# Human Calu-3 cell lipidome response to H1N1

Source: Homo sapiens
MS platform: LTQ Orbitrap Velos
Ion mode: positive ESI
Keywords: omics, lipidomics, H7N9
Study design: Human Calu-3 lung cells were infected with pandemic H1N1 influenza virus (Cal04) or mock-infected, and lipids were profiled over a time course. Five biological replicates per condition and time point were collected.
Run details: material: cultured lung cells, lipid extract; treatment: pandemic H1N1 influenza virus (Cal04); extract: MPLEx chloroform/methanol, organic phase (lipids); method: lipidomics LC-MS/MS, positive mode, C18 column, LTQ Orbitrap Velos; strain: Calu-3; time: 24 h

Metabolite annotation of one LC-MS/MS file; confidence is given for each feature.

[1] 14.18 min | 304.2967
91.0534 = 12% [C7H7+], 212.2350 = 18% [C14H30N+ loss of C7H8], 304.2967 = 100% [C21H38N+ precursor]
What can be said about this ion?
[M]+ of C21H38N: Benzododecinium, CCCCCCCCCCCC[N+](C)(C)Cc1ccccc1, or an isomer much like it. Estimated probability 0.96.
Chance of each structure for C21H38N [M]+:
  Benzododecinium, CCCCCCCCCCCC[N+](C)(C)Cc1ccccc1, p=0.49
  not listed, p=0.51

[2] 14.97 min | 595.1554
147.1151 = 14% [C11H15+], 163.0137 = 41%, 215.1405 = 20% [C15H19O+], 223.0491 = 48%, 271.2025 = 33% [C19H27O+],
279.1112 = 80%, 335.1734 = 23%, 376.9908 = 18% [C8H8ClF2N4O9+], 407.0011 = 26% [C9H10ClF2N4O10+ loss of C14H20], 483.0307 = 14% [C15H14ClF2N4O10+ loss of C8H16],
509.0829 = 14% [C18H20ClF2N4O9+ loss of C5H10O], 539.0934 = 31% [C19H22ClF2N4O10+ loss of C4H8], 565.1449 = 100% [C22H28ClF2N4O9+ loss of CH2O], 595.1539 = 69% [C23H30ClF2N4O10+ precursor]
What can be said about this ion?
Precursor ion composition C23H30ClF2N4O10+; no structure assigned.

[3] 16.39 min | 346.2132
91.0534 = 39% [C7H7+], 108.0429 = 7% [C6H6NO+], 117.0686 = 67% [C9H9+], 129.0685 = 18% [C10H9+], 144.9031 = 3%,
170.7905 = 3%, 181.0990 = 5% [C14H13+ loss of C10H15NO], 192.8682 = 3%, 193.0982 = 6% [C15H13+ loss of C9H15NO], 207.1142 = 100% [C16H15+ loss of C8H13NO],
221.2333 = 3%, 266.1555 = 3%, 304.2602 = 5%, 326.8127 = 4%
Which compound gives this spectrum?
Best ion formula, uncertain: C24H28NO+. Estimated probability 0.60.

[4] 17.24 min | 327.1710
91.0533 = 28% [C7H7+], 98.9832 = 62%, 105.0324 = 69% [C7H5O+], 105.0687 = 63% [C8H9+], 107.0480 = 19% [C7H7O+],
129.0684 = 32% [C10H9+ loss of C14H14O], 174.9900 = 15%, 205.0986 = 24% [C16H13+ loss of C8H10O], 207.1142 = 100% [C16H15+ loss of C8H8O], 221.0931 = 27% [C16H13O+ loss of C8H10],
231.1138 = 55% [C18H15+ loss of C6H8O], 249.1243 = 18% [C18H17O+ loss of C6H6], 309.1601 = 21% [C24H21+ loss of H2O], 327.1691 = 55% [C24H23O+ precursor]
Which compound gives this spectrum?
Best ion formula, uncertain: C24H23O+. Estimated probability 0.78.

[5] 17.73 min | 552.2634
103.0379 = 13% [C4H7O3+], 120.9648 = 63%, 145.9959 = 4% [C2H6NNaO3P+], 157.0481 = 3%, 164.0064 = 76% [C2H8NNaO4P+],
184.0711 = 30%, 203.1765 = 4% [C15H23+], 222.9950 = 6% [C4H9NaO7P+], 389.2636 = 18% [C24H37O4+ loss of C2H7NNaO4P], 411.2455 = 100% [C24H36NaO4+ loss of C2H8NO4P],
463.2162 = 38% [C23H37NaO6P+ loss of C3H7NO2], 509.2202 = 44%
Best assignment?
The ion is C26H44NNaO8P+. Estimated probability 0.98.

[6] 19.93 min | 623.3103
176.9905 = 12% [C3H7NaO5P+], 184.0712 = 10% [C9H12O4+•], 203.0503 = 14% [C6H12NaO6+], 265.0054 = 41% [C6H11NaO8P+], 283.0161 = 94% [C6H13NaO9P+],
341.3017 = 69% [C21H41O3+], 357.0529 = 9% [C9H19NaO11P+], 381.2940 = 8% [C21H42NaO4+], 443.2483 = 80% [C21H41NaO6P+ loss of C6H12O6], 461.2589 = 29% [C21H43NaO7P+ loss of C6H10O5],
477.3132 = 11%, 491.3281 = 6%, 605.2987 = 11% [C27H51NaO11P+ loss of H2O], 623.3093 = 100% [C27H53NaO12P+ precursor]
Which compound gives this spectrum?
Lipid LPI 18:0 (C27H53O12P, [M+Na]+); chains and positions are not fixed. Estimated probability 0.93.

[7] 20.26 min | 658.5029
97.1003 = 4%, 104.1056 = 4%, 117.0899 = 12% [C6H13O2+], 131.0695 = 4% [C6H11O3+], 133.0845 = 100% [C6H13O3+],
146.9802 = 15%, 177.1100 = 15% [C8H17O4+], 368.2879 = 3%, 514.2510 = 5%
Which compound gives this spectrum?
C33H72NO11+; most likely C33H68O11 as [M+NH4]+. No structure assigned. Class: Organooxygen compounds. Estimated probability 0.92.
Chance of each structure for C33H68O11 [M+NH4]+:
  CC(C)CCCCCCCCCCOCCOCCOCCOCCOCCOCCOCCOCCOCCOCCO, p=0.24
  C13-Alcohol-10-ethoxylate, CCCCCCCCCCCCCOCCOCCOCCOCCOCCOCCOCCOCCOCCOCCO, p=0.20
  not listed, p=0.56

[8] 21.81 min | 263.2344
95.0845 = 11% [C7H11+ loss of C11H20O], 109.1000 = 10% [C8H13+ loss of C10H18O], 121.0998 = 4% [C9H13+ loss of C9H18O], 123.1155 = 7% [C9H15+ loss of C9H16O], 133.0997 = 3% [C10H13+ loss of C8H18O],
135.1153 = 3% [C10H15+ loss of C8H16O], 137.1308 = 4% [C10H17+ loss of C8H14O], 147.1151 = 3% [C11H15+ loss of C7H16O], 149.1307 = 4% [C11H17+ loss of C7H14O], 161.1307 = 3% [C12H17+ loss of C6H14O],
163.1463 = 4% [C12H19+ loss of C6H12O], 165.1617 = 3% [C12H21+ loss of C6H10O], 245.2235 = 18% [C18H29+ loss of H2O], 263.2337 = 100% [C18H31O+ precursor]
Best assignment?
The ion is C18H31O+. Estimated probability 1.00.
